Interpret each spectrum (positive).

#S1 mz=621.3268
70.0654:17[C4H8N+] 86.0964:26[C5H12N+] 180.1018:12[C10H14NO2+] 343.1645:22[C19H23N2O4+] 373.1758:100[C20H25N2O5+] 374.1788:26 464.2184:29[C26H30N3O5+] 465.2251:47[C28H33O6+] 466.2322:20[C26H32N3O5+] 589.3011:17[C33H41N4O6+ (CH4O lost)]
Annotation: Likely formula C34H44N4O7 ([M+H]+, ion C34H45N4O7+). Likely class: Tetrapyrroles and derivatives. It comes off at 3.3 min.
Possible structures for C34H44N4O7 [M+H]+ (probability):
- CCC1=C(C)C(Cc2[nH]c(C=C3N=C(C=C4NC(=O)C(C)C4C(C)OC)C(C)=C3CCC(=O)O)c(CCC(=O)O)c2C)NC1=O (in silico), p=11%
- other, p=89%

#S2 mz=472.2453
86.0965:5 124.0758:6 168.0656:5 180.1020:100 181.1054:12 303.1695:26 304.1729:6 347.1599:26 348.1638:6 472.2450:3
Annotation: Unknown. It comes off at 3.3 min.

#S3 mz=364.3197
58.0656:12[C3H8N+] 91.0542:43[C7H7+] 95.0855:4[C7H11+] 126.0221:9 221.1534:4[C14H21O2+] 254.2476:6[C16H32NO+] 256.2633:7[C16H34NO+] 267.1741:5 272.2578:16[C16H34NO2+ (C7H8 lost)] 364.3210:100[C23H42NO2+ precursor]
Annotation: Composition C23H42NO2+; not identified further. It comes off at 3.4 min.
Possible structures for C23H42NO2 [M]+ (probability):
- benzoxonium chloride, CCCCCCCCCCCC[N+](CCO)(CCO)Cc1ccccc1, p=6%
- C[N+](C)(CCCCCCCCCCCCC(O)CO)Cc1ccccc1 (in silico), p=6%
- other, p=88%

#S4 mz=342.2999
81.0701:2[C6H9+] 86.0965:3[C5H12N+] 95.0855:4[C7H11+] 107.0855:1[C8H11+] 109.1012:2[C8H13+] 126.0221:3 164.0705:2 188.1645:4[C10H22NO2+] 200.2011:4[C12H26NO+] 342.3002:100[C20H40NO3+ precursor]
Annotation: Composition C20H40NO3+; not identified further. It comes off at 3.3 min.

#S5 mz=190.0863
106.0663:6 107.0864:4[C8H11+ (C3HNO2 lost)] 131.0872:7 133.1030:5 134.0602:100[C8H8NO+ (C3H4O lost)] 135.0638:10 145.1030:5 162.0913:35[C10H12NO+ (CO lost)] 163.0975:5 190.0863:48[C11H12NO2+ precursor]
Annotation: Composition C11H12NO2+; not identified further. It comes off at 3.2 min.

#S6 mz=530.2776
93.0698:8[C7H9+] 95.0854:13[C7H11+] 107.0855:6[C8H11+] 126.0221:70[C2H8NO3S+] 147.1168:6[C11H15+] 159.1168:7[C12H15+] 387.2529:100[C24H35O4+] 388.2565:28 512.2679:27[C26H42NO7S+ (H2O lost)] 513.2715:10
Annotation: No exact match. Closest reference: a known compound, CC(CCC(=O)NCCS(=O)(=O)O)C1CCC2C3C=CC4CC(=O)CCC4(C)C3CC(O)C12C ([M+H]+ 496.2727), shifted by +34.0055 (+H2O2). Formula C26H43NO8S, [M+H]+. The formula is firmer than the structure. It comes off at 3.4 min.

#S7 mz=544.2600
76.0395:33[C2H6NO2+] 86.0965:23[C5H12N+] 158.0811:33[C7H12NO3+] 227.1430:24[C16H19O+] 317.2261:31[C24H29+] 335.2364:100[C24H31O+] 336.2400:31 410.2688:33 428.2799:92 429.2831:33
Annotation: Likely formula C26H41NO9S ([M+H]+, ion C26H42NO9S+). It comes off at 3.4 min.
Possible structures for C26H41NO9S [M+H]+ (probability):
- CC(CCC(=O)NCC(=O)O)C1CCC2C3C(=O)CC4CC(OS(=O)(=O)O)CCC4(C)C3CC(O)C12C (in silico), p=8%
- CC(CCC(=O)NCC(=O)O)C1CCC2C3C(=O)CC4CC(O)CCC4(C)C3CC(OS(=O)(=O)O)C12C (in silico), p=3%
- other, p=89%

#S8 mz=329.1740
131.0856:5[C10H11+] 135.0805:4[C9H11O+] 145.1013:22[C11H13+] 211.1118:8[C15H15O+] 239.1427:4[C17H19O+ (C3H6O3 lost)] 255.1739:4[C18H23O+ (C2H2O3 lost)] 267.1739:13[C19H23O+ (CH2O3 lost)] 283.1686:6[C19H23O2+ (CH2O2 lost)] 285.1844:8[C19H25O2+ (CO2 lost)] 329.1743:100[C20H25O4+ precursor]
Annotation: Composition C20H25O4+; not identified further. It comes off at 3.3 min.

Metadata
Sample origin: Mus musculus
Mass spectrometer: Q Exactive
Preparation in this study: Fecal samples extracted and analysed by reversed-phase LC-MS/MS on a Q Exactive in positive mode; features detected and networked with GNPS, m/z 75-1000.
Material: feces
Treatment: air (control)
Time: age 14.5 weeks
Medium: high-fat diet
Genotype: Ldlr knockout
Method: RPLC positive mode Q Exactive
Health: healthy
Title: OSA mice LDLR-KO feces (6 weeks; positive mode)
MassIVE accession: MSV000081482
